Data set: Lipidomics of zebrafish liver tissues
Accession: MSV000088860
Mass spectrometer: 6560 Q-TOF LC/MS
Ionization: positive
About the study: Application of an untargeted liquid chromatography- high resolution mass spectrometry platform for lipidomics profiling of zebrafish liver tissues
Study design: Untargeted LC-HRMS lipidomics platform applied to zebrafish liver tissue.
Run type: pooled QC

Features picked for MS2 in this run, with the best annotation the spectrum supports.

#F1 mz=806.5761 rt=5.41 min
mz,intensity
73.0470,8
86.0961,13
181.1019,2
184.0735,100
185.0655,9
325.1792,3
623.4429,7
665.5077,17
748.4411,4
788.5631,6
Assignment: Level 3: PC 38:6 | C46H80NO8P | [M+H]+. Sum composition; the individual chains are not resolved.
Annotated peaks: 86.0961 C5H12N+; 184.0735 C5H15NO4P+; 623.4429 C36H64O6P+; 788.5631 C46H79NO7P+

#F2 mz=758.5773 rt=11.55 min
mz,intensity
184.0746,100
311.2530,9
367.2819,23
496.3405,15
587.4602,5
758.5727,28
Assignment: Lipid: PC 34:2 (C42H80NO8P, [M+H]+). Sum composition; the individual chains are not resolved.
Annotated peaks: 184.0746 C12H10NO+; 367.2819 C22H39O4+; 496.3405 C24H51NO7P+; 758.5727 C42H81NO8P+ (precursor)

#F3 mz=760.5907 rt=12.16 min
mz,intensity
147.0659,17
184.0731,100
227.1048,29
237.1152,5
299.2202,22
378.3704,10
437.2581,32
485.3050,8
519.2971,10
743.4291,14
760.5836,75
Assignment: phosphatidylcholine; PC 34:1; C42H82NO8P; [M+H]+. Sum composition; the individual chains are not resolved.
Annotated peaks: 147.0659 C6H11O4+; 184.0731 C5H15NO4P+; 227.1048 C8H20O5P+; 299.2202 C17H31O4+; 378.3704 C25H48NO+; 760.5836 C42H83NO8P+ (precursor)

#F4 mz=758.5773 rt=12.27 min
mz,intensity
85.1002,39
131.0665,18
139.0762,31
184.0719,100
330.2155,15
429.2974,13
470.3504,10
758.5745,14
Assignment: PC 34:2, C42H80NO8P, [M+H]+; phosphatidylcholine by its class-specific fragments. Only the total of carbons and double bonds is known.
Annotated peaks: 85.1002 C6H13+; 139.0762 C8H11O2+; 184.0719 C5H15NO4P+; 429.2974 C20H46O7P+; 758.5745 C42H81NO8P+ (precursor)

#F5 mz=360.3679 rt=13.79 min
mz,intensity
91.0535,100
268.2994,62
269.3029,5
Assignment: Cetalkonium, CCCCCCCCCCCCCCCC[N+](C)(C)Cc1ccccc1 or a close isomer (C25H46N, [M]+). Likely class: Benzene and substituted derivatives. Estimated probability 0.97.
Ranked candidates for C25H46N [M]+: Cetalkonium, CCCCCCCCCCCCCCCC[N+](C)(C)Cc1ccccc1, p=0.97; other, p=0.03
Annotated peaks: 91.0535 C7H7+; 268.2994 C18H38N+
